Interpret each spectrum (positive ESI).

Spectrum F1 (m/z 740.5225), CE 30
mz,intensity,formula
600.5067,12,
599.5031,100,C39H67O4+ (loss of C2H8NO4P)
361.2731,3,
330.2790,3,
313.2739,3,
239.2370,5,C16H31O+
184.0732,6,C5H15NO4P+
161.1323,5,C12H17+
147.1171,2,
133.1011,3,
131.0850,2,
123.1166,3,
121.1009,3,
119.0853,5,C9H11+
109.1009,6,C8H13+
107.0853,3,
105.0697,4,C8H9+
97.1010,2,
95.0853,9,C7H11+
93.0698,3,
91.0541,4,
85.1010,3,
83.0855,4,
81.0698,6,C6H9+
79.0541,3,
Composition C41H75NO8P+; not identified further. Class: Glycerophospholipids. RT = 11.1 min

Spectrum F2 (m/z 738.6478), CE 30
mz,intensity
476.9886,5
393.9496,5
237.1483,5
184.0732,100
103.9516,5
Not annotated. RT = 11.1 min

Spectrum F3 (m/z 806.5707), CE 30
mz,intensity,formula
637.5158,8,C35H74O7P+ (loss of C11H7NO)
411.7741,3,
353.3056,6,
184.0732,100,C5H15NO4P+
170.0570,5,C4H13NO4P+
86.0966,4,C5H12N+
Level 3: PC 38:6 | C46H80NO8P | [M+H]+. RT = 11.0 min

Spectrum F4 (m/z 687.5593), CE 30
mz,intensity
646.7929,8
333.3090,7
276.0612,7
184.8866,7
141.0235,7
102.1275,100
No annotation. RT = 11.0 min

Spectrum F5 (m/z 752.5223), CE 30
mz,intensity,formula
612.5083,9,
611.5031,100,C40H67O4+ (loss of C2H8NO4P)
495.5087,5,
381.3023,6,
369.3576,11,
368.3523,19,C23H46NO2+
328.2620,6,C22H34NO+
327.2888,56,C20H39O3+
325.2714,6,
311.1118,6,
302.1980,6,
185.1342,6,
184.0746,7,C12H10NO+
164.9225,5,
145.1027,5,
133.1005,9,C10H13+
131.0860,7,C10H11+
123.1174,7,C9H15+
121.8470,4,
121.1015,7,C9H13+
119.0854,12,C9H11+
117.0695,7,C9H9+
102.0912,34,C5H12NO+
97.1015,7,C7H13+
95.0857,18,C7H11+
95.0116,6,C5H3O2+
91.0547,7,C7H7+
83.0861,8,C6H11+
81.0698,11,C6H9+
Composition C42H75NO8P+; not identified further. Class: Glycerophospholipids. RT = 11.0 min

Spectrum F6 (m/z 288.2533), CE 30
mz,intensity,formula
263.2655,33,
227.1994,37,C14H27O2+ (loss of C2H7NO)
180.9824,34,
120.9274,35,
106.0860,100,C4H12NO2+ (loss of C12H22O)
88.0755,63,C4H10NO+
Lauryl diethanolamide, CCCCCCCCCCCC(=O)N(CCO)CCO or a close isomer (C16H33NO3, [M+H]+). RT = 11.0 min.
Chance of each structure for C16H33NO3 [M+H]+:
- 0.15 Lauryl diethanolamide, CCCCCCCCCCCC(=O)N(CCO)CCO
- 0.85 not listed

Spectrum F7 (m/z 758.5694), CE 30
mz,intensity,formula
184.0733,100,C5H15NO4P+
86.0962,2,
Lipid PC 34:2 (C42H80NO8P, [M+H]+); chains and positions are not fixed. RT = 11.0 min

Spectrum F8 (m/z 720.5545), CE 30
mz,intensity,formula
660.3211,4,
485.1488,4,
184.0732,100,C5H15NO4P+
182.9774,4,
146.0601,4,C9H8NO+
141.8226,4,
Level 3: PC 31:0 | C39H78NO8P | [M+H]+. RT = 11.0 min

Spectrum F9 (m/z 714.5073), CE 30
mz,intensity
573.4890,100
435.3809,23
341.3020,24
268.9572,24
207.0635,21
Lipid: PE 34:3 (C39H72NO8P, [M+H]+). RT = 11.0 min

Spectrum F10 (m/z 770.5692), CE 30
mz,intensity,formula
184.0732,100,C5H15NO4P+
86.0964,3,
Likely formula C43H80NO8P ([M+H]+, ion C43H81NO8P+). RT = 11.0 min

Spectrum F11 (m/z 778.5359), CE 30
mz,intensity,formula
778.5362,63,precursor
737.5139,47,
637.5139,79,C40H70NaO4+ (loss of C2H8NO4P)
184.0732,100,
Composition C42H78NNaO8P+; not identified further. Another ion of the same compound would help confirm this. RT = 11.0 min

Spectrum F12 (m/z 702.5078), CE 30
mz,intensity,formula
562.4912,18,
561.4897,100,
362.1017,16,
236.0494,15,
133.0856,41,
103.0119,14,
89.0595,19,
84.9953,16,
81.0702,17,C6H9+
phosphatidylethanolamine; PE 33:2; C38H72NO8P; [M+H]+. RT = 11.1 min

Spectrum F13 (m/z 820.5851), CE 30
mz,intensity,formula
184.0734,100,C5H15NO4P+
86.0963,3,
Likely formula C47H82NO8P ([M+H]+, ion C47H83NO8P+). RT = 11.0 min

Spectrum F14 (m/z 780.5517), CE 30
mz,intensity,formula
780.5524,28,precursor
721.4820,47,
625.5200,31,
611.5095,51,
597.4846,53,
417.6757,26,
327.2904,36,
217.2721,26,
184.0734,52,
170.0578,35,
146.9822,100,C2H5NaO4P+
Lipid PC 34:2 (C42H80NO8P, [M+Na]+); chains and positions are not fixed. Another ion of the same compound would help confirm this. RT = 11.1 min

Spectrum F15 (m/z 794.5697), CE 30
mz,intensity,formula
625.5260,12,
425.8991,4,
264.3092,4,
184.0732,100,C5H15NO4P+
86.0963,5,C5H12N+
Composition C45H81NO8P+; not identified further. RT = 11.0 min

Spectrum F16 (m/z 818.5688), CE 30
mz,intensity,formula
818.5638,24,precursor
806.3482,9,
759.4971,28,
635.5018,58,C42H67O4+ (loss of C3H15NNaO4P)
613.5168,18,
459.8807,12,
184.0735,100,
146.9818,78,C2H5NaO4P+
117.1288,9,
104.9150,10,
86.0964,26,C5H12N+
Composition C45H82NNaO8P+; not identified further. RT = 11.1 min

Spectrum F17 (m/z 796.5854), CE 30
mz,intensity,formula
184.0734,100,C5H15NO4P+
86.0963,3,
Ion formula probably C45H83NO8P+. RT = 11.0 min

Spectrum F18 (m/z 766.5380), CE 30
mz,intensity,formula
626.5220,12,
625.5186,100,C41H69O4+ (loss of C2H8NO4P)
339.2891,3,
330.2785,2,
308.2934,3,
265.2529,5,C18H33O+
184.0729,3,
163.1481,3,
161.1325,5,C12H17+
135.1169,6,C10H15+
133.1015,4,C10H13+
131.0857,3,
123.1165,2,
121.1010,6,C9H13+
119.0851,6,C9H11+
109.1009,8,C8H13+
107.0857,4,
105.0701,5,C8H9+
97.1010,3,
95.0851,11,C7H11+
93.0698,5,C7H9+
91.0541,6,C7H7+
83.0858,4,
81.0699,7,C6H9+
phosphatidylethanolamine; PE 38:5; C43H76NO8P; [M+H]+. RT = 11.0 min

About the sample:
Acquired on: Thermo Orbitrap ID-X Tribrid
Study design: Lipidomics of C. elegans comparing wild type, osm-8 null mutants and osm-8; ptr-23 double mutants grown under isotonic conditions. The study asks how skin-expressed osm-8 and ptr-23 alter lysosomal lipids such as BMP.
Sample metadata: run type: pooled QC; method: positive mode lipidomics, C18; chromatography: Reversed phase; Thermo Accucore Vanquish C18+ UHPLC (100 x 2.1mm, 1.5um); material: Worms
Project: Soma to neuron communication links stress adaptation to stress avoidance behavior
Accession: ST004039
